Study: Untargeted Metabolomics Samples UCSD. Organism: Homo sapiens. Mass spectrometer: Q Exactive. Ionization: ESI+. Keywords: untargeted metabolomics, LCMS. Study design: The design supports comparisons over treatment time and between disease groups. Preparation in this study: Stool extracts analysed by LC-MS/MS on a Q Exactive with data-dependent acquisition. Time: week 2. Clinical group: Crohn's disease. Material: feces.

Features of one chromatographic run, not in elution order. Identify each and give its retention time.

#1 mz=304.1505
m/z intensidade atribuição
198.1128 100 C10H16NO3+
86.0965 42 C5H12N+
84.0445 23 C4H6NO+
86.0601 22 C4H8NO+
142.0501 17 C6H8NO3+
132.1021 17 C6H14NO2+
199.1163 13
152.1071 11 C9H14NO+
241.1181 10 C11H17N2O4+ loss of CH5NO2
287.1236 9 C12H19N2O6+ loss of NH3
130.0501 8 C5H8NO3+
170.1176 8 C9H16NO2+
114.0551 5 C5H8NO2+
196.0970 5 C10H14NO3+
260.1125 5 C11H18NO6+ loss of CH4N2
242.1024 4
269.1131 4
90.9766 3
169.1336 2
69.0702 2
261.1447 2
-> Ion C12H22N3O6+, likely [M+H]+ of C12H21N3O6; structure open. Likely class: Carboxylic acids and derivatives. It comes off at 2.3 min.

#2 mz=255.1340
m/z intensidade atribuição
192.1021 100 C11H14NO2+ loss of CH5NO2
84.0809 94 C5H10N+
130.0865 64 C6H12NO2+
255.1338 27 C12H19N2O4+ precursor
89.0597 23 C4H9O2+
239.1490 17
193.1058 12
232.9277 12
133.0862 11 C6H13O3+
213.1237 9 C10H17N2O3+ loss of C2H2O
150.0915 7 C9H12NO+
84.0445 6 C4H6NO+
87.0441 5 C4H7O2+
84.9597 5
214.9176 4
126.0551 4
186.9233 4
158.9277 4
250.9381 4
91.8904 3
131.0898 3
204.9329 3
135.0809 3
168.1022 3
85.0842 3
72.0810 3
234.8658 3
180.9199 3
-> Ion C12H19N2O4+, likely [M+H]+ of C12H18N2O4; structure open. Likely class: Carboxylic acids and derivatives. It comes off at 2.2 min.
Structure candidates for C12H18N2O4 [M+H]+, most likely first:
- Pyridosine, Cc1cc(=O)c(O)cn1CCCCC(N)C(=O)O 27%
- 6-(2-acetyl-3-hydroxypyrrol-1-yl)-2-aminohexanoic acid, CC(=O)c1c(O)ccn1CCCCC(N)C(=O)O 3%
- other 70%

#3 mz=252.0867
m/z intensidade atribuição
134.0450 100 C4H8NO4+ (*NC(CC(=O)O)C(=O)O)
91.0542 78 C7H7+ benzyl/tropylium
88.0393 51 C3H6NO2+
116.0343 21 C4H6NO3+
74.0239 11 C2H4NO2+
92.0575 7
234.0760 6 C12H12NO4+ loss of H2O
197.1180 5
135.0484 5
87.0441 4
105.0335 3
206.0812 3 C11H12NO3+ loss of CH2O2
89.0427 3
252.0867 3 C12H14NO5+ precursor
152.0213 2
-> [M+H]+, C12H13NO5, O=C(O)CC(NC(=O)Cc1ccccc1)C(=O)O, Phenylacetylaspartic acid [level 2]. (Carboxylic acids and derivatives). It comes off at 2.3 min.

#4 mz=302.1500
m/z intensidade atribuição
159.0917 100 C10H11N2+
285.1232 52 C16H17N2O3+ loss of NH3
70.0654 36
116.0708 33
170.0602 26 C11H8NO+
132.0809 21 C9H10N+
114.0552 19
130.0654 15
144.0809 13 C10H10N+
302.1501 11 C16H20N3O3+ precursor
160.0951 11
286.1264 8
99.0804 8
125.0711 7
86.0965 6
172.0756 5
171.0764 5
81.0701 4
188.1180 4
257.1282 4 C15H17N2O2+ loss of CH3NO
130.0504 3
146.0965 3
110.0714 3
188.0700 3
144.1018 3
226.0689 3
154.8146 3
91.0370 2
-> [M+H]+ of C16H19N3O3. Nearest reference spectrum trp-pro, NC(Cc1c[nH]c2ccccc12)C(=O)N1CCCC1C(=O)O; the fit is partial, so an isomer is as likely. Compound class: Carboxylic acids and derivatives. It comes off at 2.5 min.

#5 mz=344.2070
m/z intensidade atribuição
344.2070 100 C17H30NO6+ precursor
198.0587 86
147.0443 74 C9H7O2+
85.0285 70 C4H5O2+
149.0710 42
137.0964 35 C9H13O+
95.0856 32 C7H11+
119.0857 29 C9H11+
89.0597 28 C4H9O2+
239.1275 25 C13H19O4+
163.0389 24 C9H7O3+
133.0863 21 C6H13O3+
165.0909 20 C10H13O2+
60.0812 20 C3H10N+
166.0863 14 C9H12NO2+
147.0807 14 C10H11O+
313.1420 14
267.1232 11 C14H19O5+ loss of C3H11NO
152.0709 10 C8H10NO2+
177.0547 10 C10H9O3+
138.0916 9 C8H12NO+
285.1332 9 C14H21O6+ loss of C3H9N
86.0964 9 C5H12N+
148.0476 9
84.0808 9 C5H10N+
327.2005 8
211.1332 7 C12H19O3+
91.0542 7 C7H7+
-> [M+H]+ of CAR 10:2;O2, C17H29NO6 (rule-based lipid annotation). It comes off at 2.8 min.

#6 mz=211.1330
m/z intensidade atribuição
133.1014 100 C10H13+ loss of C2H6O3
151.1118 83 C10H15O+ (*C1CCC(=O)C1CC=CCC)
193.1226 36 C12H17O2+ loss of H2O
147.1170 27 C11H15+ loss of CH2O2 + H2O
211.1326 26 C12H19O3+ precursor
155.0704 23 C8H11O3+ (*CC1C(=O)CCC1CC(=O)O)
69.0701 14 C5H9+ (*CC=CCC)
93.0698 13 C7H9+
109.0648 12 C7H9O+
105.0699 12 C8H9+
107.0855 12 C8H11+
175.1120 11 C12H15O+ loss of 2 H2O
134.1046 11
81.0700 11 C6H9+
137.0598 11 C8H9O2+ loss of C4H10O
91.0541 10 C7H7+
89.0597 9
152.1152 8
195.1233 7
119.0857 7 C9H11+ loss of C3H8O3
194.1261 6
85.0648 6 C5H9O+
131.0857 6 C10H11+ loss of C2H8O3
57.0703 5 C4H9+ (*C=CCC)
109.1014 5 C8H13+
151.0753 5 C9H11O2+ loss of C3H8O
123.1170 5 C9H15+ loss of C3H4O3
165.1277 5 C11H17O+ loss of CH2O2
-> [M+H]+ of Jasmonic acid (C12H18O3); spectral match. C1(=O)CCC(CC(=O)O)C1CC=CCC. Compound class: Fatty Acyls. It comes off at 2.6 min.

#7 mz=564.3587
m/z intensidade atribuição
89.0597 100 C4H9O2+
133.0861 55 C6H13O3+
70.0654 23
115.0866 20
177.1123 10 C8H17O4+
87.0441 9 C4H7O2+
116.0706 8
131.0708 8 C6H11O3+
86.0965 7
279.0614 6
91.8923 6
91.8901 5
421.1367 4
120.0810 4
275.0520 4
562.5453 4
123.8490 3
114.8893 3
68.0364 3
-> The ion is C24H54NO13+. Likely class: Organooxygen compounds. It comes off at 2.7 min.

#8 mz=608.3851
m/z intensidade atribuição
89.0597 100 C4H9O2+
133.0862 55 C6H13O3+
86.0965 24
87.0442 13 C4H7O2+
177.1123 13 C8H17O4+
144.0656 8
70.0654 8
161.0920 7
311.6835 6
167.0349 6 C8H7O4+
247.8634 6
131.1281 6
316.9074 6
221.2114 5
186.9070 5
55.9805 5
50.9291 4
-> The ion is C26H58NO14+. Likely class: Organooxygen compounds. It comes off at 2.8 min.

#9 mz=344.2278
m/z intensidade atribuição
89.0597 100 C4H9O2+ (*CCOCCO)
133.0861 63 C6H13O3+ (*CCOCCOCCO)
327.2011 26 C14H31O8+ loss of NH3
177.1123 14 C8H17O4+ (*CCOCCOCCOCCO)
116.0707 5
328.2048 4
134.0894 4
90.0630 4
201.1237 3
283.1751 3
239.1487 2
86.0965 2
-> Best structure, with high confidence: heptaethylene glycol, OCCOCCOCCOCCOCCOCCOCCO (C14H30O8, [M+NH4]+). Likely class: Organooxygen compounds. It comes off at 2.2 min.
Structure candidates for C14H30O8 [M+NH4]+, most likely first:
- heptaethylene glycol, OCCOCCOCCOCCOCCOCCOCCO 96%
- other 4%

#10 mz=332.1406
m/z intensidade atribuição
332.1405 100 C17H19FN3O3+ precursor
288.1507 26 C16H19FN3O+ loss of CO2
245.1084 14
289.1541 4
314.1297 4 C17H17FN3O2+ loss of H2O
268.1444 4 C16H18N3O+ loss of CHFO2
231.0928 2
231.0563 2 C12H8FN2O2+
246.1121 2
205.0776 2 C11H10FN2O+
204.0699 2
203.0619 1 C11H8FN2O+
286.1350 1
312.1342 1
315.1332 1
70.0654 1
269.1482 1
227.1065 1
-> The ion is C17H19FN3O3+. Likely class: Quinolines and derivatives. It comes off at 2.7 min.

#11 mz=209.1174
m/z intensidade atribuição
131.0858 100 C10H11+ loss of C2H6O3
149.0962 67 C10H13O+ loss of C2H4O2
209.1174 42 C12H17O3+ precursor
145.1014 35 C11H13+ loss of CH2O2 + H2O
191.1069 29 C12H15O2+ loss of H2O
107.0856 28 C8H11+
121.0649 26 C8H9O+ loss of C4H8O2
163.1117 23 C11H15O+ loss of CH2O2
121.1013 18 C9H13+ loss of C3H4O3
93.0699 16 C7H9+
71.0494 15 C4H7O+
79.0544 14 C6H7+
105.0700 14 C8H9+
132.0891 11
153.0547 10 C8H9O3+ loss of C4H8
69.0702 9 C5H9+
150.0995 8
107.0492 6 C7H7O+
91.0542 6 C7H7+
119.0857 5 C9H11+ loss of C3H6O3
192.1102 4
146.1047 4
147.0806 4
135.1170 4
173.0963 3
125.0599 3
149.0598 3
164.1151 3
-> The ion is C12H17O3+. It comes off at 2.5 min.

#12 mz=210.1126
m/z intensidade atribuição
210.1126 100 C11H16NO3+ precursor
96.0443 27 C5H6NO+
87.0441 15 C4H7O2+
89.0597 9
108.0809 8 C7H10N+
195.1231 6
175.0966 6
151.0390 5 C8H7O3+ loss of C3H9N
168.0768 4
167.1293 4
150.1026 4
189.1821 4
127.0143 4
192.1025 4 C11H14NO2+ loss of H2O
198.9466 4
152.0707 4 C8H10NO2+ loss of C3H6O
102.8698 3
73.0285 3 C3H5O2+
60.0558 3
-> Ion C11H16NO3+, likely [M+H]+ of C11H15NO3; structure open. It comes off at 1.7 min.

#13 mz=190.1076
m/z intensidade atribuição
144.1021 100 C7H14NO2+ loss of CH2O2
72.0810 79 C4H10N+
105.9631 60
149.9529 22
121.9663 16
59.0496 14 C3H7O+
145.1055 10
128.0193 9
167.9637 7
118.0864 6 C5H12NO2+ loss of C3H4O2
166.9812 5
151.0291 5
123.9645 4
103.9556 4
73.0844 4
57.0703 4
167.9774 3
190.1077 3 C8H16NO4+ precursor
144.9827 3
148.9766 3
110.0089 2
172.0966 2
166.9878 2
133.0649 2
-> The ion is C8H16NO4+. Likely class: Carboxylic acids and derivatives. It comes off at 1.8 min.

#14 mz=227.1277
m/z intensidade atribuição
85.0649 100 C5H9O+
191.1069 56 C12H15O2+ loss of 2 H2O
149.0962 52 C10H13O+ loss of C2H6O3
209.1174 47 C12H17O3+ loss of H2O
131.0858 47 C10H11+ loss of C2H8O4
167.1068 31 C10H15O2+ loss of C2H4O2
145.1014 22 C11H13+ loss of CH6O4
227.1278 22 C12H19O4+ precursor
163.1117 22 C11H15O+ loss of CH2O2 + H2O
121.1013 13
119.0857 12 C9H11+
71.0494 11 C4H7O+
111.0442 11 C6H7O2+
67.0545 10 C5H7+
165.0911 10 C10H13O2+ loss of C2H6O2
107.0856 10
192.1103 9
121.0649 8
105.0700 7 C8H9+
79.0544 7 C6H7+
93.0699 7 C7H9+
173.0963 6 C12H13O+ loss of 3 H2O
210.1207 6
125.0600 6 C7H9O2+
86.0682 6
150.0996 5
132.0891 5
135.1170 5
-> Level 3: C12H18O4 | [M+H]+ | 12-hydroxyjasmonic acid or isomer | C1CC(=O)C(CC=CCCO)C1CC(=O)O. Class: Lipids and lipid-like molecules > Fatty Acyls. It comes off at 2.6 min.

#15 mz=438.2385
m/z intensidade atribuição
204.1021 100 C12H14NO2+ (*CCCNC(=O)C=Cc1ccc(O)cc1)
147.0442 98 C9H7O2+ coumaroyl acylium
292.2018 64 C16H26N3O2+
72.0810 31 C4H10N+
438.2385 29 C25H32N3O4+ precursor
275.1753 20 C16H23N2O2+
205.1055 13
221.1284 12 C12H17N2O2+ (*NCCCNC(=O)C=Cc1ccc(O)cc1)
293.2054 11
148.0475 10
274.1912 10 C16H24N3O+
203.1182 9 C12H15N2O+
218.1174 6
119.0493 4 C8H7O+ (*C=Cc1ccc(O)cc1)
276.1789 4
421.2113 2 C25H29N2O4+ loss of NH3
155.1178 2
112.1121 2
129.1387 2 C7H17N2+
-> Level 2: Dicoumaroyl Spermidine | C25H31N3O4 | [M+H]+ | O=C(C=Cc1ccc(O)cc1)NCCCCNCCCNC(=O)C=Cc1ccc(O)cc1. Belongs to Benzene and substituted derivatives. It comes off at 2.8 min.

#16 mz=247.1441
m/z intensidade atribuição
188.0709 100 C11H10NO2+ loss of C3H9N
60.0812 55 C3H10N+ protonated trimethylamine
146.0602 42 C9H8NO+
189.0742 11
85.0285 11
144.0806 6 C10H10N+
224.9274 6
147.0636 4
247.1439 4 C14H19N2O2+ precursor
118.0653 3 C8H8N+ (*c1c[nH]c2ccccc12)
61.0846 2
-> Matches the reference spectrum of Hypaphorine. Formula C14H18N2O2, ion [M+H]+, structure c12ccccc1[nH]cc2CC(C(=O)[O-])[N+](C)(C)C. (Organic acids and derivatives > Carboxylic acids and derivatives). It comes off at 1.7 min.

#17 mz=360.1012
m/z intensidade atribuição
149.0710 100 C8H9N2O+
360.1011 86 C17H18N3O4S+ precursor
212.0377 44 C9H10NO3S+
327.1213 23 C17H17N3O4+•
180.0354 10
150.0743 8
181.0738 8
150.0550 8 C8H8NO2+
180.0654 5 C9H10NO3+
135.0680 5
328.1244 5
168.0654 4
213.0412 4
161.0707 4 C9H9N2O+
198.0764 3
163.0627 3
86.0965 3
342.0975 3
253.1209 3
326.1137 2 C17H16N3O4+ loss of H2S
163.0388 2
203.1213 2
-> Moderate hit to Omeprazole sulfide 5-carboxylic acid, COc1ccc2[nH]c(SCc3ncc(C(=O)O)c(OC)c3C)nc2c1; C17H17N3O4S as [M+H]+. The formula is firmer than the structure. It comes off at 2.7 min.

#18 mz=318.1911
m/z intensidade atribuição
318.1911 100 C15H28NO6+ precursor
175.0968 56 C8H15O4+
85.0285 55 C4H5O2+
157.0860 38 C8H13O3+
83.0857 22 C6H11+
259.1179 20 C12H19O6+ loss of C3H9N
60.0813 18 C3H10N+
139.0757 16 C8H11O2+
111.0806 14 C7H11O+
110.0714 10
135.0682 10 C8H9NO+•
239.0291 9
158.0893 7
144.1022 7 C7H14NO2+
86.0965 7 C5H12N+
91.8924 7
241.1068 6 C12H17O5+ loss of C3H11NO
70.0655 5 C4H8N+
284.7305 5
204.7625 5
146.0601 5 C9H8NO+
188.0705 5
77.9814 4
79.0545 4 C6H7+
57.9936 3
-> Fragments are those of a acylcarnitine. Mass fits CAR 8:1;O2, C15H27NO6, as [M+H]+. Only the carbons, unsaturation and extra oxygens of the chain are known. It comes off at 2.3 min.

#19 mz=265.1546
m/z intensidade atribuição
177.0547 100 C10H9O3+ loss of C4H12N2
130.0501 51 C5H8NO3+
72.0810 23 C4H10N+
265.1545 20 C14H21N2O3+ precursor
145.0286 14 C9H5O2+
178.0581 10
248.1280 9 C14H18NO3+ loss of NH3
84.0444 9 C4H6NO+
136.0759 8 C8H10NO+
129.0660 7 C5H9N2O2+
147.0765 7 C5H11N2O3+
91.0542 6 C7H7+
89.1073 6 C4H13N2+
131.0534 4
166.0861 3
115.0867 2
-> The ion is C14H21N2O3+. Likely class: Cinnamic acids and derivatives. It comes off at 2.0 min.

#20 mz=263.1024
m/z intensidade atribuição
70.0290 100 C3H4NO+
189.1025 48 C11H13N2O+ loss of C2H2O3
217.0970 37 C12H13N2O2+ loss of CH2O2
245.0922 28 C13H13N2O3+ loss of H2O
172.0757 23 C11H10NO+ loss of C2H5NO3
146.0967 10 C10H12N+
120.0809 8 C8H10N+
190.1062 5
200.0709 5 C12H10NO2+ loss of CH5NO2
147.0920 5 C9H11N2+
218.1006 4
160.0757 3
227.0813 3
71.0324 3
175.0867 3
130.0659 3
146.0599 3
246.0953 3
263.1019 3 C13H15N2O4+ precursor
147.0998 3
80.9480 2
91.0544 2
193.8745 2
166.0865 2
85.0675 2
198.0276 2
78.0765 2
127.1008 2
-> Ion C13H15N2O4+, likely [M+H]+ of C13H14N2O4; structure open. Likely class: Carboxylic acids and derivatives. It comes off at 1.8 min.
Structure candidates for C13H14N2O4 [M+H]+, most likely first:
- O=C(O)CC1NC(=O)C(Cc2ccccc2)NC1=O 24%
- 2-(3-amino-2,5-dioxopyrrolidin-1-yl)-3-phenylpropanoic acid, NC1CC(=O)N(C(Cc2ccccc2)C(=O)O)C1=O 4%
- 6-amino-3-benzyl-1,4-oxazocane-2,5,8-trione, NC1CC(=O)OC(=O)C(Cc2ccccc2)NC1=O 4%
- 5-benzyl-1-methyl-3,6-dioxopiperazine-2-carboxylic acid, CN1C(=O)C(Cc2ccccc2)NC(=O)C1C(=O)O 4%
- other 64%
